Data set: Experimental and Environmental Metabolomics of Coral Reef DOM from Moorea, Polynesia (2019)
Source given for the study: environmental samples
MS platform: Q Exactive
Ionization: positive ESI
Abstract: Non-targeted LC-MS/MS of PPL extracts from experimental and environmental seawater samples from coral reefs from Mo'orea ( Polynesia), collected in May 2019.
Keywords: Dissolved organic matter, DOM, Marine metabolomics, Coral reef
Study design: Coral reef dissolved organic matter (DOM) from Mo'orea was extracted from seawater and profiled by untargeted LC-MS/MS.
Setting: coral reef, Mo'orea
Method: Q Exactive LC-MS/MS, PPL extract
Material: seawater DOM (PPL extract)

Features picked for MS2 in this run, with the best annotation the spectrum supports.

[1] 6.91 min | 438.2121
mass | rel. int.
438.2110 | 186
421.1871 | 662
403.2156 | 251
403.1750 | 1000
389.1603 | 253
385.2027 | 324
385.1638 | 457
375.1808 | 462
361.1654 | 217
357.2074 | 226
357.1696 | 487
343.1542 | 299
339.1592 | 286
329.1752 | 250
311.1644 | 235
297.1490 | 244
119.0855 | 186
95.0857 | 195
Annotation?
C22H32NO8+; most likely C22H28O8 as [M+NH4]+. No structure assigned.
Peaks:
95.0857 = C7H11+
119.0855 = C9H11+
297.1490 = C19H21O3+ (C3H11NO5 lost)
311.1644 = C20H23O3+ (C2H9NO5 lost)
329.1752 = C20H25O4+ (C2H7NO4 lost)
339.1592 = C21H23O4+ (CH9NO4 lost)
343.1542 = C20H23O5+ (C2H9NO3 lost)
357.1696 = C21H25O5+ (CH7NO3 lost)
361.1654 = C20H25O6+ (C2H7NO2 lost)
375.1808 = C21H27O6+ (CH5NO2 lost)
385.1638 = C22H25O6+ (2 H2O + NH3 lost)
389.1603 = C21H25O7+ (CH7NO lost)
403.1750 = C22H27O7+ (H2O + NH3 lost)
421.1871 = C22H29O8+ (NH3 lost)
438.2110 = precursor

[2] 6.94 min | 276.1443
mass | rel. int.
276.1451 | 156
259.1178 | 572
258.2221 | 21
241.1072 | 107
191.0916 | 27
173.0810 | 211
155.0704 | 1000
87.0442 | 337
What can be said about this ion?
The ion is C12H22NO6+.
Peaks:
87.0442 = C4H7O2+ (C8H15NO4 lost)
155.0704 = C8H11O3+ (C4H11NO3 lost)
173.0810 = C8H13O4+ (C4H9NO2 lost)
241.1072 = C12H17O5+ (H2O + NH3 lost)
259.1178 = C12H19O6+ (NH3 lost)
276.1451 = precursor

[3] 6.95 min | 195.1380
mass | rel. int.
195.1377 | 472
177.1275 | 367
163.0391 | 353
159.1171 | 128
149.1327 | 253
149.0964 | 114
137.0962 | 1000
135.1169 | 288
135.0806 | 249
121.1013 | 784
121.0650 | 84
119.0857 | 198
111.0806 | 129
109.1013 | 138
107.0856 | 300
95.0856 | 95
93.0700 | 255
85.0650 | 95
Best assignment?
The ion is C12H19O2+.
Peaks:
85.0650 = C5H9O+ (C7H10O lost)
93.0700 = C7H9+ (C5H10O2 lost)
95.0856 = C7H11+ (C5H8O2 lost)
107.0856 = C8H11+ (C4H8O2 lost)
109.1013 = C8H13+ (C4H6O2 lost)
111.0806 = C7H11O+ (C5H8O lost)
119.0857 = C9H11+ (C3H8O2 lost)
121.0650 = C8H9O+ (C4H10O lost)
121.1013 = C9H13+ (C3H6O2 lost)
135.0806 = C9H11O+ (C3H8O lost)
135.1169 = C10H15+ (C2H4O2 lost)
137.0962 = C9H13O+ (C3H6O lost)
149.0964 = C10H13O+ (C2H6O lost)
149.1327 = C11H17+ (CH2O2 lost)
159.1171 = C12H15+ (2 H2O lost)
177.1275 = C12H17O+ (H2O lost)
195.1377 = precursor

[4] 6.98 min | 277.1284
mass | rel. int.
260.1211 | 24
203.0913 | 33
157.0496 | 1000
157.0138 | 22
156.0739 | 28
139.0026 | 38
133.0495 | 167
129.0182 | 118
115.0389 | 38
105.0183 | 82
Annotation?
Putatively Triethyl citrate (C12H20O7, [M+H]+): CCOC(=O)CC(O)(CC(=O)OCC)C(=O)OCC.
Peaks:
105.0183 = C3H5O4+ (C9H16O3 lost)
115.0389 = C5H7O3+ (C7H14O4 lost)
129.0182 = C5H5O4+ (C7H16O3 lost)
133.0495 = C5H9O4+ (C7H12O3 lost)
157.0496 = C7H9O4+ (C5H12O3 lost)
203.0913 = C9H15O5+ (C3H6O2 lost)

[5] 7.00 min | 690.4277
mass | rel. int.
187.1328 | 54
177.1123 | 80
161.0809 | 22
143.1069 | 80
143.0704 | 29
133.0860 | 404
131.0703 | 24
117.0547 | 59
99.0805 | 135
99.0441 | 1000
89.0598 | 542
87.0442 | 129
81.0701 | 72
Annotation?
C31H64NO15+; most likely C31H60O15 as [M+NH4]+. No structure assigned.
Possible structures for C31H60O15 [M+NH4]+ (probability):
0.19 C#CCOCCOCCOCCOCCOCCOCCOCCOCCOCCOCCOCCOCCOCCOCCO
0.06 C=CC(=O)OCCOCCOCCOCCOCCOCCOCCOCCOCCOCCOCCOCCOCCOCC
0.75 none of these
Peaks:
81.0701 = C6H9+
87.0442 = C4H7O2+
89.0598 = C4H9O2+
99.0441 = C5H7O2+
99.0805 = C6H11O+
117.0547 = C5H9O3+
133.0860 = C6H13O3+
143.1069 = C8H15O2+
177.1123 = C8H17O4+
187.1328 = C10H19O3+

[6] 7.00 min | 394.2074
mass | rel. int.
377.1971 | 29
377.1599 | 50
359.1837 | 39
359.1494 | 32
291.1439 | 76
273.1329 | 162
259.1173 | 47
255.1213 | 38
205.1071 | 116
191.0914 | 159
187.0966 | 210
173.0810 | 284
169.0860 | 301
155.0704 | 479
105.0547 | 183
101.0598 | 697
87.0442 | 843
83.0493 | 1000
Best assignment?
C17H32NO9+; most likely C17H28O9 as [M+NH4]+. No structure assigned.
Possible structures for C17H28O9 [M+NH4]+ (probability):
0.09 CCC(O)CC(=O)OC(C)CC(=O)OC(C)CC(=O)OC(C)CC(=O)O (in silico)
0.03 COC(=O)CC(C)OC(=O)CC(C)OC(=O)CC(C)OC(=O)CC(C)O (in silico)
0.88 none of these
Peaks:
83.0493 = C5H7O+
87.0442 = C4H7O2+
101.0598 = C5H9O2+
105.0547 = C4H9O3+
155.0704 = C8H11O3+
169.0860 = C9H13O3+
173.0810 = C8H13O4+
187.0966 = C9H15O4+
191.0914 = C8H15O5+
205.1071 = C9H17O5+ (C8H15NO4 lost)
259.1173 = C12H19O6+ (C5H13NO3 lost)
273.1329 = C13H21O6+ (C4H11NO3 lost)
291.1439 = C13H23O7+ (C4H9NO2 lost)

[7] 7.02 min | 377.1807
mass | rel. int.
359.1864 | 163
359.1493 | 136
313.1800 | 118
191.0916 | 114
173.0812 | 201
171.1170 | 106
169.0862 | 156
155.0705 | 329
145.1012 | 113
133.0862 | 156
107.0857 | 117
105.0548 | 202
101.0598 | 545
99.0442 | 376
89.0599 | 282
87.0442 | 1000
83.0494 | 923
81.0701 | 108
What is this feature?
C17H29O9+; most likely C17H28O9 as [M+H]+. No structure assigned.
Peaks:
81.0701 = C6H9+
83.0494 = C5H7O+
87.0442 = C4H7O2+
89.0599 = C4H9O2+
99.0442 = C5H7O2+
101.0598 = C5H9O2+
105.0548 = C4H9O3+
107.0857 = C8H11+
133.0862 = C6H13O3+
145.1012 = C11H13+
155.0705 = C8H11O3+
169.0862 = C9H13O3+
171.1170 = C13H15+
173.0812 = C8H13O4+
191.0916 = C8H15O5+ (C9H14O4 lost)

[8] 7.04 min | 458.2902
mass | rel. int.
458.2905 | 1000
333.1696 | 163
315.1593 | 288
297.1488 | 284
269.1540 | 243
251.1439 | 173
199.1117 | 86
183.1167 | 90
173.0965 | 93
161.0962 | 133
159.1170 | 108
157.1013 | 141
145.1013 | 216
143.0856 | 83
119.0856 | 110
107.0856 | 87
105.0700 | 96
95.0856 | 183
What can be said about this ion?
The ion is C27H40NO5+.
Peaks:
95.0856 = C7H11+
105.0700 = C8H9+
107.0856 = C8H11+
119.0856 = C9H11+
143.0856 = C11H11+
145.1013 = C11H13+
157.1013 = C12H13+
159.1170 = C12H15+
161.0962 = C11H13O+
173.0965 = C12H13O+
183.1167 = C14H15+
199.1117 = C14H15O+
251.1439 = C18H19O+
269.1540 = C18H21O2+ (C9H19NO3 lost)
297.1488 = C19H21O3+ (C8H19NO2 lost)
315.1593 = C19H23O4+ (C8H17NO lost)
333.1696 = C19H25O5+ (C8H15N lost)
458.2905 = precursor

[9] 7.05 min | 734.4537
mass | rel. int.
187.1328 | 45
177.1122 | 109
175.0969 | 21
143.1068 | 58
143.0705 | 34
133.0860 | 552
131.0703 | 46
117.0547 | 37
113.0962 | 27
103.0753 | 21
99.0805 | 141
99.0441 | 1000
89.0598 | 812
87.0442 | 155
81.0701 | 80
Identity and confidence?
C33H68NO16+; most likely C33H64O16 as [M+NH4]+. No structure assigned.
Peaks:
81.0701 = C6H9+
87.0442 = C4H7O2+
89.0598 = C4H9O2+
99.0441 = C5H7O2+
99.0805 = C6H11O+
131.0703 = C6H11O3+
133.0860 = C6H13O3+
143.1068 = C8H15O2+
177.1122 = C8H17O4+
187.1328 = C10H19O3+

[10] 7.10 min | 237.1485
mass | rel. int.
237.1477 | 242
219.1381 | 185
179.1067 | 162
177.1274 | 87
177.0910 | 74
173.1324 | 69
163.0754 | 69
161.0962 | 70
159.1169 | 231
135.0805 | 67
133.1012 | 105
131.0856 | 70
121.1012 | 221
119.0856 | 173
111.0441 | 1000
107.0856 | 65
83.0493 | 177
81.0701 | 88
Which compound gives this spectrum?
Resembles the [M+H]+ spectrum of 7-methylidene-10-oxo-4-propan-2-ylundec-5-enoic acid (C=C(C=CC(CCC(=O)O)C(C)C)CCC(C)=O, m/z 253.1798); the precursor differs by -CH4. So [M+H]+ of C14H20O3. The scaffold is a hypothesis.
Peaks:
81.0701 = C6H9+ (C8H12O3 lost)
107.0856 = C8H11+ (C6H10O3 lost)
111.0441 = C6H7O2+ (C8H14O lost)
119.0856 = C9H11+ (C5H10O3 lost)
121.1012 = C9H13+ (C5H8O3 lost)
131.0856 = C10H11+ (C4H10O3 lost)
133.1012 = C10H13+ (C4H8O3 lost)
159.1169 = C12H15+ (C2H6O3 lost)
161.0962 = C11H13O+ (C3H8O2 lost)
163.0754 = C10H11O2+ (C4H10O lost)
173.1324 = C13H17+ (CH2O2 + H2O lost)
177.1274 = C12H17O+ (C2H4O2 lost)
179.1067 = C11H15O2+ (C3H6O lost)
219.1381 = C14H19O2+ (H2O lost)
237.1477 = precursor

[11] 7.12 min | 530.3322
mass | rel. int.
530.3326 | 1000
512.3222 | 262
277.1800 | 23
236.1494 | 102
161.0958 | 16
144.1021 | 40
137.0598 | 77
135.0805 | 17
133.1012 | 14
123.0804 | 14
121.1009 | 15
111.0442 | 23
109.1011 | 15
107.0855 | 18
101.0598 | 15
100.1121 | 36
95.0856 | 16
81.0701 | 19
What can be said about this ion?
Ion formula probably C27H48NO9+.
Peaks:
81.0701 = C6H9+
95.0856 = C7H11+
100.1121 = C6H14N+
101.0598 = C5H9O2+
107.0855 = C8H11+
109.1011 = C8H13+
111.0442 = C6H7O2+
121.1009 = C9H13+
123.0804 = C8H11O+
133.1012 = C10H13+
135.0805 = C9H11O+
137.0598 = C8H9O2+
144.1021 = C7H14NO2+
161.0958 = C11H13O+
236.1494 = C10H22NO5+
277.1800 = C17H25O3+
512.3222 = C27H46NO8+ (H2O lost)
530.3326 = precursor

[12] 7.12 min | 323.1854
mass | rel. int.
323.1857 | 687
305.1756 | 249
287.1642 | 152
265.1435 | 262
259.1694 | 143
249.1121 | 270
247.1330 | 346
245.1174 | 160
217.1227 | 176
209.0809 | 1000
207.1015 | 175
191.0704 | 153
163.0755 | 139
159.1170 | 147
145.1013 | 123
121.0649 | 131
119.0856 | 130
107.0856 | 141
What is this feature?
The ion is C18H27O5+.
Peaks:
107.0856 = C8H11+
119.0856 = C9H11+
121.0649 = C8H9O+
145.1013 = C11H13+ (C7H14O5 lost)
159.1170 = C12H15+ (C6H12O5 lost)
163.0755 = C10H11O2+ (C8H16O3 lost)
191.0704 = C11H11O3+ (C7H16O2 lost)
207.1015 = C12H15O3+ (C6H12O2 lost)
209.0809 = C11H13O4+ (C7H14O lost)
217.1227 = C14H17O2+ (C4H10O3 lost)
245.1174 = C15H17O3+ (C3H10O2 lost)
247.1330 = C15H19O3+ (C3H8O2 lost)
249.1121 = C14H17O4+ (C4H10O lost)
259.1694 = C17H23O2+ (CH2O2 + H2O lost)
265.1435 = C15H21O4+ (C3H6O lost)
287.1642 = C18H23O3+ (2 H2O lost)
305.1756 = C18H25O4+ (H2O lost)
323.1857 = precursor

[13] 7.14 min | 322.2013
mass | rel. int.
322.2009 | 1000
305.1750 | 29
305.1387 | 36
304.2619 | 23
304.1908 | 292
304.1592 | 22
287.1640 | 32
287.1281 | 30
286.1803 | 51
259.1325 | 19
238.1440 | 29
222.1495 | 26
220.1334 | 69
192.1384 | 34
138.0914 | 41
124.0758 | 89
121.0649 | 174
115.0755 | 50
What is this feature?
The ion is C18H28NO4+.
Peaks:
115.0755 = C6H11O2+
121.0649 = C8H9O+
124.0758 = C7H10NO+ (C11H18O3 lost)
138.0914 = C8H12NO+ (C10H16O3 lost)
192.1384 = C12H18NO+ (C6H10O3 lost)
220.1334 = C13H18NO2+ (C5H10O2 lost)
222.1495 = C13H20NO2+ (C5H8O2 lost)
238.1440 = C13H20NO3+ (C5H8O lost)
259.1325 = C16H19O3+ (C2H9NO lost)
286.1803 = C18H24NO2+ (2 H2O lost)
287.1640 = C18H23O3+ (H2O + NH3 lost)
304.1908 = C18H26NO3+ (H2O lost)
305.1750 = C18H25O4+ (NH3 lost)
322.2009 = precursor

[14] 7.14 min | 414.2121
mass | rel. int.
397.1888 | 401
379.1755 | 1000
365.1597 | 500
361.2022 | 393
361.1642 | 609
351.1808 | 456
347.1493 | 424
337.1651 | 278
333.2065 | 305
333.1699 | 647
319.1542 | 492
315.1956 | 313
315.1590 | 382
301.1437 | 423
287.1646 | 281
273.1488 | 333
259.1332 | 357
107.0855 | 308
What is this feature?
C20H32NO8+; most likely C20H28O8 as [M+NH4]+. No structure assigned.
Peaks:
107.0855 = C8H11+
273.1488 = C17H21O3+ (C3H11NO5 lost)
287.1646 = C18H23O3+ (C2H9NO5 lost)
301.1437 = C18H21O4+ (C2H11NO4 lost)
315.1590 = C19H23O4+ (CH9NO4 lost)
319.1542 = C18H23O5+ (C2H9NO3 lost)
333.1699 = C19H25O5+ (CH7NO3 lost)
337.1651 = C18H25O6+ (C2H7NO2 lost)
347.1493 = C19H23O6+ (CH9NO2 lost)
351.1808 = C19H27O6+ (CH5NO2 lost)
361.1642 = C20H25O6+ (2 H2O + NH3 lost)
365.1597 = C19H25O7+ (CH7NO lost)
379.1755 = C20H27O7+ (H2O + NH3 lost)

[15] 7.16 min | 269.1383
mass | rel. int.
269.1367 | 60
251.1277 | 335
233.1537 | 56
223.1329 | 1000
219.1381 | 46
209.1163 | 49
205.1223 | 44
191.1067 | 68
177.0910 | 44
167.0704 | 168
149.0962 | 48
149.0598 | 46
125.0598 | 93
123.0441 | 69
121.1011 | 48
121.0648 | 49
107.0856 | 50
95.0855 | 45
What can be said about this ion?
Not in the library, but it fragments like a known compound (CC(C(=O)O)=C1CCC2(C)CCC(O)C(C)C2C1=O) offset by +1.9793 = +O -CH2. Likely C14H20O5, observed as [M+H]+. The link is tentative.
Peaks:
95.0855 = C7H11+ (C7H10O5 lost)
107.0856 = C8H11+ (C6H10O5 lost)
121.0648 = C8H9O+ (C6H12O4 lost)
121.1011 = C9H13+ (C5H8O5 lost)
123.0441 = C7H7O2+ (C7H14O3 lost)
125.0598 = C7H9O2+ (C7H12O3 lost)
149.0598 = C9H9O2+ (C5H12O3 lost)
149.0962 = C10H13O+ (C4H8O4 lost)
177.0910 = C11H13O2+ (C3H8O3 lost)
191.1067 = C12H15O2+ (C2H6O3 lost)
205.1223 = C13H17O2+ (CH2O2 + H2O lost)
223.1329 = C13H19O3+ (CH2O2 lost)
251.1277 = C14H19O4+ (H2O lost)
269.1367 = precursor

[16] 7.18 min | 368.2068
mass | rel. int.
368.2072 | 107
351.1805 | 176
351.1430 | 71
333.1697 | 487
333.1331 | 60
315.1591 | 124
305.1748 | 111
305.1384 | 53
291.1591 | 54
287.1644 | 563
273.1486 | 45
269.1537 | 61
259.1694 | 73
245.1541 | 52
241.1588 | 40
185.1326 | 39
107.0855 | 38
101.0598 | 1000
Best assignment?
C19H30NO6+; most likely C19H26O6 as [M+NH4]+. No structure assigned.
Peaks:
101.0598 = C5H9O2+
245.1541 = C16H21O2+ (C3H9NO4 lost)
259.1694 = C17H23O2+ (C2H7NO4 lost)
269.1537 = C18H21O2+ (CH9NO4 lost)
273.1486 = C17H21O3+ (C2H9NO3 lost)
287.1644 = C18H23O3+ (CH7NO3 lost)
291.1591 = C17H23O4+ (C2H7NO2 lost)
305.1384 = C17H21O5+ (C2H9NO lost)
305.1748 = C18H25O4+ (CH5NO2 lost)
315.1591 = C19H23O4+ (2 H2O + NH3 lost)
333.1697 = C19H25O5+ (H2O + NH3 lost)
351.1805 = C19H27O6+ (NH3 lost)
368.2072 = precursor

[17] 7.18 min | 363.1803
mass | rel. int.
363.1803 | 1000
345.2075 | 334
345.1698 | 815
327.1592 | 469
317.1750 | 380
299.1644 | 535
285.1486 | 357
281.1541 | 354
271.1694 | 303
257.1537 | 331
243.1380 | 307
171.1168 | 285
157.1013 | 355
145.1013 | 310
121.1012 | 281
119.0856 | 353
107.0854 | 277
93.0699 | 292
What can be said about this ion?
C20H27O6+; most likely C20H26O6 as [M+H]+. No structure assigned.
Peaks:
93.0699 = C7H9+
107.0854 = C8H11+
119.0856 = C9H11+
121.1012 = C9H13+
145.1013 = C11H13+
157.1013 = C12H13+
171.1168 = C13H15+ (C7H12O6 lost)
243.1380 = C16H19O2+ (C4H8O4 lost)
257.1537 = C17H21O2+ (C3H6O4 lost)
271.1694 = C18H23O2+ (C2H4O4 lost)
281.1541 = C19H21O2+ (CH6O4 lost)
285.1486 = C18H21O3+ (C2H6O3 lost)
299.1644 = C19H23O3+ (CH2O2 + H2O lost)
317.1750 = C19H25O4+ (CH2O2 lost)
327.1592 = C20H23O4+ (2 H2O lost)
345.1698 = C20H25O5+ (H2O lost)
363.1803 = precursor

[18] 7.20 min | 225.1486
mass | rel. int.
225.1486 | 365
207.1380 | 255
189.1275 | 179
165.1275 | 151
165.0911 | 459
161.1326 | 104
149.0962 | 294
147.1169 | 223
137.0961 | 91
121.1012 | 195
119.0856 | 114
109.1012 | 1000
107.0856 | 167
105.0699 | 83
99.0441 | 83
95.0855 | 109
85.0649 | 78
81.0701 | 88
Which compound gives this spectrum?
C13H21O3+; most likely C13H20O3 as [M+H]+. No structure assigned.
Peaks:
81.0701 = C6H9+ (C7H12O3 lost)
85.0649 = C5H9O+ (C8H12O2 lost)
95.0855 = C7H11+ (C6H10O3 lost)
99.0441 = C5H7O2+ (C8H14O lost)
105.0699 = C8H9+ (C5H12O3 lost)
107.0856 = C8H11+ (C5H10O3 lost)
109.1012 = C8H13+ (C5H8O3 lost)
119.0856 = C9H11+ (C4H10O3 lost)
121.1012 = C9H13+ (C4H8O3 lost)
137.0961 = C9H13O+ (C4H8O2 lost)
147.1169 = C11H15+ (C2H6O3 lost)
149.0962 = C10H13O+ (C3H8O2 lost)
161.1326 = C12H17+ (CH2O2 + H2O lost)
165.0911 = C10H13O2+ (C3H8O lost)
165.1275 = C11H17O+ (C2H4O2 lost)
189.1275 = C13H17O+ (2 H2O lost)
207.1380 = C13H19O2+ (H2O lost)
225.1486 = precursor

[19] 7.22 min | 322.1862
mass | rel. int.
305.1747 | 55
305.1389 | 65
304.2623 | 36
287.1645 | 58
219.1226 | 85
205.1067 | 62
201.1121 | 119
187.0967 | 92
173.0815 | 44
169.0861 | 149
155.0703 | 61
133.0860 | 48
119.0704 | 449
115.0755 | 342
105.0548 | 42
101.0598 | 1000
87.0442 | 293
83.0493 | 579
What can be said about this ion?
C14H28NO7+; most likely C14H24O7 as [M+NH4]+. No structure assigned.
Peaks:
83.0493 = C5H7O+
87.0442 = C4H7O2+
101.0598 = C5H9O2+
105.0548 = C4H9O3+
115.0755 = C6H11O2+
119.0704 = C5H11O3+
133.0860 = C6H13O3+ (C8H15NO4 lost)
155.0703 = C8H11O3+ (C6H17NO4 lost)
169.0861 = C9H13O3+ (C5H15NO4 lost)
173.0815 = C8H13O4+ (C6H15NO3 lost)
187.0967 = C9H15O4+ (C5H13NO3 lost)
201.1121 = C10H17O4+ (C4H11NO3 lost)
205.1067 = C9H17O5+ (C5H11NO2 lost)
219.1226 = C10H19O5+ (C4H9NO2 lost)

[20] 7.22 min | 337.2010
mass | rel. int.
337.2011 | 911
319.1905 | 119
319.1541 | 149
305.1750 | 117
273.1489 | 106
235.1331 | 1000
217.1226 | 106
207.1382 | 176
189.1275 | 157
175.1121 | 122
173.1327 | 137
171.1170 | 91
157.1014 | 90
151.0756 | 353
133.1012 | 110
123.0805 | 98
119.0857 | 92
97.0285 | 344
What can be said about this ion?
The ion is C19H29O5+.
Peaks:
97.0285 = C5H5O2+
119.0857 = C9H11+
123.0805 = C8H11O+
133.1012 = C10H13+
151.0756 = C9H11O2+ (C10H18O3 lost)
157.1014 = C12H13+ (C7H16O5 lost)
171.1170 = C13H15+ (C6H14O5 lost)
173.1327 = C13H17+ (C6H12O5 lost)
175.1121 = C12H15O+ (C7H14O4 lost)
189.1275 = C13H17O+ (C6H12O4 lost)
207.1382 = C13H19O2+ (C6H10O3 lost)
217.1226 = C14H17O2+ (C5H12O3 lost)
235.1331 = C14H19O3+ (C5H10O2 lost)
273.1489 = C17H21O3+ (C2H8O2 lost)
305.1750 = C18H25O4+ (CH4O lost)
319.1905 = C19H27O4+ (H2O lost)
337.2011 = precursor

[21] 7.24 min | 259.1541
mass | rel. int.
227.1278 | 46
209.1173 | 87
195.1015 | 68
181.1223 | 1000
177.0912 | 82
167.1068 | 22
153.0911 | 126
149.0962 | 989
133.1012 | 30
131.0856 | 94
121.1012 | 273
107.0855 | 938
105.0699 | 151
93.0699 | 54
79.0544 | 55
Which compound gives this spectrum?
C13H23O5+; most likely C13H22O5 as [M+H]+. No structure assigned.
Peaks:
79.0544 = C6H7+ (C7H16O5 lost)
93.0699 = C7H9+ (C6H14O5 lost)
105.0699 = C8H9+ (C5H14O5 lost)
107.0855 = C8H11+ (C5H12O5 lost)
121.1012 = C9H13+ (C4H10O5 lost)
131.0856 = C10H11+ (C3H12O5 lost)
149.0962 = C10H13O+ (C3H10O4 lost)
153.0911 = C9H13O2+ (C4H10O3 lost)
177.0912 = C11H13O2+ (C2H10O3 lost)
181.1223 = C11H17O2+ (C2H6O3 lost)
195.1015 = C11H15O3+ (C2H8O2 lost)
209.1173 = C12H17O3+ (CH6O2 lost)
227.1278 = C12H19O4+ (CH4O lost)

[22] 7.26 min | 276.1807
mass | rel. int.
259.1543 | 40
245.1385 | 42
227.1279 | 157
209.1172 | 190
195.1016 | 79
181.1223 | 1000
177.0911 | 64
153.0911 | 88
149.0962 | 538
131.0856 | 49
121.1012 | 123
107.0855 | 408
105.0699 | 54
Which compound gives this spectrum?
C13H26NO5+; most likely C13H22O5 as [M+NH4]+. No structure assigned.
Peaks:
105.0699 = C8H9+ (C5H17NO5 lost)
107.0855 = C8H11+ (C5H15NO5 lost)
121.1012 = C9H13+ (C4H13NO5 lost)
131.0856 = C10H11+ (C3H15NO5 lost)
149.0962 = C10H13O+ (C3H13NO4 lost)
177.0911 = C11H13O2+ (C2H13NO3 lost)
181.1223 = C11H17O2+ (C2H9NO3 lost)
195.1016 = C11H15O3+ (C2H11NO2 lost)
209.1172 = C12H17O3+ (CH9NO2 lost)
227.1279 = C12H19O4+ (CH7NO lost)
245.1385 = C12H21O5+ (CH5N lost)

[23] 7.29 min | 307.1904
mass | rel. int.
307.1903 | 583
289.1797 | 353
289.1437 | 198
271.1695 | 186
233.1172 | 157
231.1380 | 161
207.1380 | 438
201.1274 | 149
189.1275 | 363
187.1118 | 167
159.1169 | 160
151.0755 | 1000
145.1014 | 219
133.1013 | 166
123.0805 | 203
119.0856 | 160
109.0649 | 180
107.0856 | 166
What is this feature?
The ion is C18H27O4+.
Peaks:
107.0856 = C8H11+
109.0649 = C7H9O+ (C11H18O3 lost)
119.0856 = C9H11+ (C9H16O4 lost)
123.0805 = C8H11O+ (C10H16O3 lost)
133.1013 = C10H13+ (C8H14O4 lost)
145.1014 = C11H13+ (C7H14O4 lost)
151.0755 = C9H11O2+ (C9H16O2 lost)
159.1169 = C12H15+ (C6H12O4 lost)
187.1118 = C13H15O+ (C5H12O3 lost)
189.1275 = C13H17O+ (C5H10O3 lost)
201.1274 = C14H17O+ (C4H10O3 lost)
207.1380 = C13H19O2+ (C5H8O2 lost)
231.1380 = C15H19O2+ (C3H8O2 lost)
233.1172 = C14H17O3+ (C4H10O lost)
271.1695 = C18H23O2+ (2 H2O lost)
289.1797 = C18H25O3+ (H2O lost)
307.1903 = precursor

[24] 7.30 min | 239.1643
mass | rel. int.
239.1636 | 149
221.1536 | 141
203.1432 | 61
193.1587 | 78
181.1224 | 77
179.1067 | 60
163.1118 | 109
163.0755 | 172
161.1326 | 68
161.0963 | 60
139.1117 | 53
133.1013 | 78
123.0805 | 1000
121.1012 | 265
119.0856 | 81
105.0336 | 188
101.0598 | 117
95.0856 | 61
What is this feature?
The ion is C14H23O3+.
Peaks:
95.0856 = C7H11+ (C7H12O3 lost)
101.0598 = C5H9O2+ (C9H14O lost)
105.0336 = C7H5O+ (C7H18O2 lost)
119.0856 = C9H11+ (C5H12O3 lost)
121.1012 = C9H13+ (C5H10O3 lost)
123.0805 = C8H11O+ (C6H12O2 lost)
133.1013 = C10H13+ (C4H10O3 lost)
139.1117 = C9H15O+ (C5H8O2 lost)
161.0963 = C11H13O+ (C3H10O2 lost)
161.1326 = C12H17+ (C2H6O3 lost)
163.1118 = C11H15O+ (C3H8O2 lost)
179.1067 = C11H15O2+ (C3H8O lost)
181.1224 = C11H17O2+ (C3H6O lost)
193.1587 = C13H21O+ (CH2O2 lost)
203.1432 = C14H19O+ (2 H2O lost)
221.1536 = C14H21O2+ (H2O lost)
239.1636 = precursor

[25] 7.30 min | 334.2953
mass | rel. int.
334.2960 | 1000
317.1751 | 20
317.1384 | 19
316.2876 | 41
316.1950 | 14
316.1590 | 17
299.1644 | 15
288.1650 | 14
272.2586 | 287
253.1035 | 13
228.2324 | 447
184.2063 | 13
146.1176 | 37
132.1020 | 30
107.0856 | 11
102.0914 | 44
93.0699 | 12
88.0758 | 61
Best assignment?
The ion is C18H40NO4+.
Peaks:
88.0758 = C4H10NO+
102.0914 = C5H12NO+
132.1020 = C6H14NO2+
146.1176 = C7H16NO2+ (C11H24O2 lost)
228.2324 = C14H30NO+ (C4H10O3 lost)
272.2586 = C16H34NO2+ (C2H6O2 lost)
334.2960 = precursor

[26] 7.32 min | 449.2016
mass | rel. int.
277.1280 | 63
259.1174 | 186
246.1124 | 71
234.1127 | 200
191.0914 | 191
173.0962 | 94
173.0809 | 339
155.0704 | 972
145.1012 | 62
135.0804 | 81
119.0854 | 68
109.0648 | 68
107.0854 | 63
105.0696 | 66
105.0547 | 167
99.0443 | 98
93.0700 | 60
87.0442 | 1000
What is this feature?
The ion is C20H33O11+. Class: Carboxylic acids and derivatives.
Peaks:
87.0442 = C4H7O2+
93.0700 = C7H9+
99.0443 = C5H7O2+
105.0547 = C4H9O3+
105.0696 = C8H9+
107.0854 = C8H11+
109.0648 = C7H9O+
119.0854 = C9H11+
135.0804 = C9H11O+
145.1012 = C11H13+
155.0704 = C8H11O3+
173.0809 = C8H13O4+
173.0962 = C12H13O+
191.0914 = C8H15O5+
259.1174 = C12H19O6+ (C8H14O5 lost)
277.1280 = C12H21O7+ (C8H12O4 lost)

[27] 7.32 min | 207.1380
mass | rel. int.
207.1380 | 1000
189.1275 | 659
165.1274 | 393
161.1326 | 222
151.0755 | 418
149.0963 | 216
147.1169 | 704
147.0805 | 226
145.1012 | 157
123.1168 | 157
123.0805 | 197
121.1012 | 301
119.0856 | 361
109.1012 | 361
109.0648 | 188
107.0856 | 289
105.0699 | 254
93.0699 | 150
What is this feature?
The ion is C13H19O2+.
Peaks:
93.0699 = C7H9+ (C6H10O2 lost)
105.0699 = C8H9+ (C5H10O2 lost)
107.0856 = C8H11+ (C5H8O2 lost)
109.0648 = C7H9O+ (C6H10O lost)
109.1012 = C8H13+ (C5H6O2 lost)
119.0856 = C9H11+ (C4H8O2 lost)
121.1012 = C9H13+ (C4H6O2 lost)
123.0805 = C8H11O+ (C5H8O lost)
123.1168 = C9H15+ (C4H4O2 lost)
145.1012 = C11H13+ (C2H6O2 lost)
147.0805 = C10H11O+ (C3H8O lost)
147.1169 = C11H15+ (C2H4O2 lost)
149.0963 = C10H13O+ (C3H6O lost)
151.0755 = C9H11O2+ (C4H8 lost)
161.1326 = C12H17+ (CH2O2 lost)
165.1274 = C11H17O+ (C2H2O lost)
189.1275 = C13H17O+ (H2O lost)
207.1380 = precursor

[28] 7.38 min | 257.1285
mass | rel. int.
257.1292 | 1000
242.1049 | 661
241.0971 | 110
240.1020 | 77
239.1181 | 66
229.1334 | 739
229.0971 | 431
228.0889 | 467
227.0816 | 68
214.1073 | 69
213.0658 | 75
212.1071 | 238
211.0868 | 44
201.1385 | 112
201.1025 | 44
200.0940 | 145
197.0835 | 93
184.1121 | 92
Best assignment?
The ion is C15H17N2O2+.
Peaks:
184.1121 = C13H14N+ (C2H3NO2 lost)
197.0835 = C13H11NO+•
200.0940 = C12H12N2O+•
201.1025 = C12H13N2O+ (C3H4O lost)
201.1385 = C13H17N2+ (C2O2 lost)
211.0868 = C13H11N2O+ (C2H6O lost)
212.1071 = C14H14NO+ (CH3NO lost)
213.0658 = C12H9N2O2+ (C3H8 lost)
227.0816 = C13H11N2O2+ (C2H6 lost)
228.0889 = C13H12N2O2+•
229.0971 = C13H13N2O2+ (C2H4 lost)
229.1334 = C14H17N2O+ (CO lost)
239.1181 = C15H15N2O+ (H2O lost)
240.1020 = C15H14NO2+ (NH3 lost)
241.0971 = C14H13N2O2+ (CH4 lost)
242.1049 = C14H14N2O2+•
257.1292 = precursor

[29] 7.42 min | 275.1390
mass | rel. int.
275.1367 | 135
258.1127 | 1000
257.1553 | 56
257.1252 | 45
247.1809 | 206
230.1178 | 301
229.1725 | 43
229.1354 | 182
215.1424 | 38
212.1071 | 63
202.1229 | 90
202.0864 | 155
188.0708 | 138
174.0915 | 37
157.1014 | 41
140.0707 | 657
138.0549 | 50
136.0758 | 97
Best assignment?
The ion is C15H19N2O3+.
Peaks:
136.0758 = C8H10NO+ (C7H9NO2 lost)
138.0549 = C7H8NO2+ (C8H11NO lost)
140.0707 = C7H10NO2+ (C8H9NO lost)
157.1014 = C12H13+ (C3H6N2O3 lost)
188.0708 = C11H10NO2+ (C4H9NO lost)
202.0864 = C12H12NO2+ (C3H7NO lost)
202.1229 = C13H16NO+ (C2H3NO2 lost)
212.1071 = C14H14NO+ (CH5NO2 lost)
230.1178 = C14H16NO2+ (CH3NO lost)
258.1127 = C15H16NO3+ (NH3 lost)
275.1367 = precursor
